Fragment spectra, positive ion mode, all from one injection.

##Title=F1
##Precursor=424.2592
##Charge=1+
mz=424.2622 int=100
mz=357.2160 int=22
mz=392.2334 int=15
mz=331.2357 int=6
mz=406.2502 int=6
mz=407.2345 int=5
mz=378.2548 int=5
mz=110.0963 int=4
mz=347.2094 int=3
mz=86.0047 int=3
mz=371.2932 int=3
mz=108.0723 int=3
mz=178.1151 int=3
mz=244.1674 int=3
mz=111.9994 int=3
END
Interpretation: No confident match or formula. Retention 3061 s.

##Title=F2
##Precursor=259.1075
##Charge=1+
mz=143.0725 int=100 C10H9N+•
mz=259.1066 int=78 C14H15N2O3+ (precursor)
mz=156.0807 int=38 C11H10N+
mz=200.0704 int=35 C12H10NO2+ (loss of C2H5NO)
mz=217.0971 int=23 C12H13N2O2+ (loss of C2H2O)
mz=173.1072 int=19 C11H13N2+ (loss of C3H2O3)
mz=201.0545 int=13 C12H9O3+ (loss of C2H6N2)
mz=215.1182 int=12 C13H15N2O+ (loss of CO2)
mz=171.0914 int=10 C11H11N2+ (loss of C3H4O3)
mz=199.0868 int=5 C12H11N2O+ (loss of C2H4O2)
mz=223.1693 int=5
mz=173.0593 int=5 C11H9O2+ (loss of C3H6N2O)
END
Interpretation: The ion is C14H15N2O3+. Confidence 1.00. Retention 3062 s.

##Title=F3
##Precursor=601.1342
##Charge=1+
mz=201.0540 int=100 C12H9O3+
mz=173.0591 int=15 C11H9O2+
mz=403.0659 int=13 C19H15O10+
mz=359.0739 int=8 C18H15O8+
mz=583.1201 int=5 C32H23O11+ (loss of H2O)
mz=217.0856 int=5 C13H13O3+
END
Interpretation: C32H25O12+; most likely C32H24O12 as [M+H]+. No structure assigned. Confidence 0.96. Retention 3102 s.

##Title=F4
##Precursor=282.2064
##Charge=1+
mz=240.1949 int=100 C14H26NO2+ (loss of C2H2O)
mz=222.1839 int=33 C14H24NO+ (loss of C2H4O2)
mz=282.2049 int=11 C16H28NO3+ (precursor)
mz=236.2006 int=8 C15H26NO+ (loss of CH2O2)
mz=264.1947 int=8 C16H26NO2+ (loss of H2O)
mz=244.9383 int=5
mz=51.9310 int=5
mz=62.9102 int=5
END
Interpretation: The ion is C16H28NO3+. Confidence 0.99. Retention 3114 s.

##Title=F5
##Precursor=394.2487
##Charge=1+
mz=394.2470 int=100 C24H32N3O2+ (precursor)
mz=377.2209 int=15 C24H29N2O2+ (loss of NH3)
mz=162.0652 int=13 C8H8N3O+
mz=334.1061 int=5
mz=238.3017 int=3
mz=290.9107 int=3
mz=269.1503 int=3 C16H19N3O+•
mz=115.9023 int=2
mz=59.9620 int=2
END
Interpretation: The ion is C24H32N3O2+. Confidence 0.97. Retention 3133 s.

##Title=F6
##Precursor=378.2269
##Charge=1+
mz=332.2202 int=100 C20H30NO3+ (loss of CH2O2)
mz=304.2261 int=87 C19H30NO2+ (loss of C2H2O3)
mz=360.2159 int=79 C21H30NO4+ (loss of H2O)
mz=314.2099 int=66 C20H28NO2+ (loss of CH2O2 + H2O)
mz=378.2257 int=47 C21H32NO5+ (precursor)
mz=219.0663 int=38
mz=69.0342 int=33 C4H5O+
mz=114.0916 int=29 C6H12NO+
mz=286.2146 int=28 C19H28NO+ (loss of C2H4O4)
mz=146.0624 int=25
mz=190.0531 int=24
mz=218.0638 int=20
mz=147.0668 int=17 C9H9NO+•
mz=316.2275 int=16 C20H30NO2+ (loss of CH2O3)
mz=158.0812 int=15 C7H12NO3+
mz=191.0561 int=14 C10H9NO3+•
mz=292.1190 int=13 C15H18NO5+ (loss of C6H14)
mz=221.0798 int=11 C12H13O4+
mz=77.0064 int=11
mz=342.2033 int=11 C21H28NO3+ (loss of 2 H2O)
mz=152.0521 int=10
mz=115.0949 int=10
END
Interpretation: C21H32NO5+; most likely C21H31NO5 as [M+H]+. No structure assigned. Confidence 0.82. Retention 3197 s.

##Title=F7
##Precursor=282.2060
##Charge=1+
mz=240.1947 int=100 C14H26NO2+ (loss of C2H2O)
mz=222.1846 int=69 C14H24NO+ (loss of C2H4O2)
mz=236.1994 int=49 C15H26NO+ (loss of CH2O2)
mz=282.2054 int=41 C16H28NO3+ (precursor)
mz=264.1954 int=28 C16H26NO2+ (loss of H2O)
mz=205.1589 int=24 C14H21O+ (loss of C2H7NO2)
mz=194.1910 int=14 C13H24N+ (loss of C3H4O3)
mz=91.8780 int=8
mz=95.0860 int=7 C7H11+
mz=172.0274 int=7
mz=223.1673 int=7 C14H23O2+ (loss of C2H5NO)
mz=201.1637 int=7 C15H21+ (loss of CH7NO3)
mz=133.9550 int=6
mz=113.1436 int=6
mz=70.0662 int=6
END
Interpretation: The ion is C16H28NO3+. Confidence 0.99. Retention 3213 s.

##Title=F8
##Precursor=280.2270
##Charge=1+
mz=262.2157 int=100 C17H28NO+ (loss of H2O)
mz=280.2253 int=55 C17H30NO2+ (precursor)
mz=136.0751 int=11 C8H10NO+
mz=234.2209 int=9 C16H28N+ (loss of CH2O2)
mz=234.1837 int=6 C15H24NO+ (loss of C2H6O)
mz=122.0969 int=5 C8H12N+
mz=246.8114 int=4
END
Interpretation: C17H30NO2+; most likely C17H29NO2 as [M+H]+. No structure assigned. Confidence 0.86. Retention 3228 s.

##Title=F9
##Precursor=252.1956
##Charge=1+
mz=235.1684 int=100 C15H23O2+ (loss of NH3)
mz=189.1630 int=41 C14H21+ (loss of CH5NO2)
mz=211.1434 int=40
mz=252.1950 int=26 C15H26NO2+ (precursor)
mz=133.1008 int=25 C10H13+
mz=86.0968 int=24
mz=207.1731 int=23 C14H23O+ (loss of CH3NO)
mz=217.1580 int=22 C15H21O+ (loss of H2O + NH3)
mz=95.0858 int=20 C7H11+
mz=119.0853 int=16 C9H11+
mz=107.0856 int=16 C8H11+
mz=81.0704 int=12 C6H9+
mz=109.1012 int=11 C8H13+
mz=161.0959 int=11
mz=147.1164 int=10 C11H15+
mz=93.0700 int=9 C7H9+
mz=121.1011 int=9 C9H13+
mz=179.1057 int=7 C11H15O2+ (loss of C4H11N)
mz=69.0705 int=7 C5H9+
mz=199.1476 int=6 C15H19+ (loss of 2 H2O + NH3)
mz=165.0905 int=6 C10H13O2+ (loss of C5H13N)
mz=67.0550 int=6 C5H7+
END
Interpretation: The ion is C15H26NO2+. Confidence 1.00. Retention 3229 s.

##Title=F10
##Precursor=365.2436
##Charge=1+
mz=347.2314 int=100 C20H31N2O3+ (loss of H2O)
mz=365.2433 int=12 C20H33N2O4+ (precursor)
mz=301.2251 int=10 C19H29N2O+ (loss of CH2O2 + H2O)
mz=144.0440 int=9 C9H6NO+
mz=329.2204 int=5 C20H29N2O2+ (loss of 2 H2O)
END
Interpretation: C20H33N2O4+; most likely C20H32N2O4 as [M+H]+. No structure assigned. Confidence 0.94. Retention 3245 s.
Ranked candidates for C20H32N2O4 [M+H]+: O=C(O)C1CC(C2CC(C(=O)O)C3CCCCC3N2)NC2CCCCC21 (0.07); O=C(O)CCCCCCCCCCCCCC(=O)Nc1ncccc1O (in silico) (0.04); something else (0.89)

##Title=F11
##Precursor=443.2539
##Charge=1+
mz=300.1947 int=100 C19H26NO2+
mz=318.2049 int=75 C19H28NO3+
mz=94.0291 int=16 C5H4NO+
mz=218.1173 int=5 C13H16NO2+
mz=244.1324 int=4 C15H18NO2+
mz=272.2002 int=4 C18H26NO+
END
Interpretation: The ion is C25H35N2O5+. Confidence 1.00. Retention 3264 s.

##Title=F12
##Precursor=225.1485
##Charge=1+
mz=57.0707 int=100 C4H9+
mz=225.1480 int=35 C13H21O3+ (precursor)
mz=105.0336 int=10 C7H5O+
mz=184.0843 int=7
mz=121.0647 int=6 C8H9O+
mz=106.0374 int=5
mz=81.0705 int=5 C6H9+
mz=95.0856 int=5 C7H11+
mz=183.0800 int=4
END
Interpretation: The ion is C13H21O3+. Confidence 0.99. Retention 3311 s.

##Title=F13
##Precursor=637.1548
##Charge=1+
mz=559.1218 int=100 C30H23O11+ (loss of C2H6O3)
mz=513.1172 int=62 C29H21O9+
mz=577.1327 int=54 C30H25O12+ (loss of C2H4O2)
mz=575.1148 int=50 C30H23O12+ (loss of C2H6O2)
mz=593.1265 int=47 C30H25O13+ (loss of C2H4O)
mz=515.0937 int=46 C28H19O10+
mz=619.1406 int=40 C32H27O13+ (loss of H2O)
mz=517.1120 int=39 C28H21O10+
mz=499.1009 int=39 C28H19O9+
mz=471.1051 int=36 C27H19O8+
mz=541.1097 int=32 C30H21O10+ (loss of C2H8O4)
mz=555.1256 int=30 C31H23O10+ (loss of CH6O4)
mz=487.0994 int=30 C27H19O9+
mz=187.0382 int=30 C11H7O3+
mz=533.1075 int=28 C28H21O11+
mz=573.1389 int=26 C31H25O11+ (loss of CH2O2 + H2O)
mz=531.1299 int=25 C29H23O10+
mz=557.1052 int=22 C30H21O11+ (loss of C2H8O3)
mz=529.1117 int=21 C29H21O10+
mz=473.0862 int=21 C26H17O9+
mz=495.1064 int=21 C29H19O8+
mz=497.0807 int=19
END
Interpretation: C32H29O14+; most likely C32H28O14 as [M+H]+. No structure assigned. Confidence 0.99. Retention 3314 s.

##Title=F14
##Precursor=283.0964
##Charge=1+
mz=283.0953 int=100 C17H15O4+ (precursor)
mz=241.0847 int=39 C15H13O3+ (loss of C2H2O)
mz=240.0768 int=15 C15H12O3+•
mz=199.0750 int=10 C13H11O2+ (loss of C4H4O2)
mz=265.0856 int=8 C17H13O3+ (loss of H2O)
mz=91.8770 int=4
mz=186.8176 int=4
mz=248.0757 int=3
mz=93.9933 int=3
mz=87.8671 int=3
mz=109.8635 int=3
mz=62.0116 int=3
END
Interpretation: C17H15O4+; most likely C17H14O4 as [M+H]+. No structure assigned. Confidence 0.96. Retention 3328 s.
Ranked candidates for C17H14O4 [M+H]+: CC(=O)Cc1cc2cccc3c2-c(cc(=O)c3=C(C)O)o1 (0.46); CC1=Cc2cccc3c4c(cc(c23)O1)OC(C)(O)CC4=O (0.08); something else (0.46)

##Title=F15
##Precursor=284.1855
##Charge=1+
mz=238.1791 int=100 C14H24NO2+ (loss of CH2O2)
mz=266.1742 int=41 C15H24NO3+ (loss of H2O)
mz=212.2012 int=21 C13H26NO+ (loss of C2O3)
mz=210.1852 int=15 C13H24NO+ (loss of C2H2O3)
mz=242.0891 int=12
mz=238.2009 int=8
mz=220.1693 int=7 C14H22NO+ (loss of CH2O2 + H2O)
mz=107.0860 int=7 C8H11+
mz=240.2144 int=7
mz=196.1686 int=6 C12H22NO+ (loss of C3H4O3)
mz=243.7368 int=6
mz=97.9006 int=5
mz=265.1847 int=5
mz=90.0618 int=5
mz=123.9707 int=5
END
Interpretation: The ion is C15H26NO4+. Confidence 1.00. Retention 3334 s.

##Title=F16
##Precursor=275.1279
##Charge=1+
mz=191.1059 int=100 C12H15O2+ (loss of C4H4O2)
mz=275.1268 int=86 C16H19O4+ (precursor)
mz=133.0648 int=16 C9H9O+
mz=68.9980 int=10 C3HO2+
mz=107.0496 int=8 C7H7O+
mz=145.0644 int=6 C10H9O+
mz=173.0961 int=6 C12H13O+
mz=92.0581 int=5
mz=147.0814 int=5
mz=91.8769 int=5
mz=138.8614 int=5
mz=71.8822 int=4
END
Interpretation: C16H19O4+; most likely C16H18O4 as [M+H]+. No structure assigned. Confidence 0.96. Retention 3341 s.

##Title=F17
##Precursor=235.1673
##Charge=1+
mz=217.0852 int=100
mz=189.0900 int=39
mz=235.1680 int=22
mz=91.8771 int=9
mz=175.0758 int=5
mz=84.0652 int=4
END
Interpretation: Unassigned. Retention 3353 s.

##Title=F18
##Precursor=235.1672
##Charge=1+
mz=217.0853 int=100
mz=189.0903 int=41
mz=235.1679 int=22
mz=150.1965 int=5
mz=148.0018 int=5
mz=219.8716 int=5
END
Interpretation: Unknown. Retention 3359 s.

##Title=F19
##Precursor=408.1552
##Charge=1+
mz=309.0852 int=100 C17H13N2O4+ (loss of C5H9NO)
mz=263.0805 int=75 C16H11N2O2+
mz=281.0911 int=64 C16H13N2O3+
mz=408.1534 int=18 C22H22N3O5+ (precursor)
mz=362.1485 int=15 C21H20N3O3+ (loss of CH2O2)
mz=305.9033 int=6
mz=72.0258 int=6
mz=262.1667 int=5
mz=56.9835 int=5
END
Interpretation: C22H22N3O5+; most likely C22H21N3O5 as [M+H]+. No structure assigned. Confidence 0.95. Retention 3366 s.
Ranked candidates for C22H21N3O5 [M+H]+: CC(C)C(NC(=O)c1cc2c([nH]c3ccccc32)c(-c2ccc(CO)o2)n1)C(=O)O (in silico) (0.23); something else (0.77)

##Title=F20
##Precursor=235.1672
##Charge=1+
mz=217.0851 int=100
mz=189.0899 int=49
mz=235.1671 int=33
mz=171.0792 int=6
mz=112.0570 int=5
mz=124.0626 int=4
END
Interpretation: Unknown. Retention 3374 s.

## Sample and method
Organism or sample type: Streptomyces coelicolor
Instrument: Diones UltiMate 3000
Preparation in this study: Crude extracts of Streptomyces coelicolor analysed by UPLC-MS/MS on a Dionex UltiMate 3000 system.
Project: Streptomyces data August 2019
Repository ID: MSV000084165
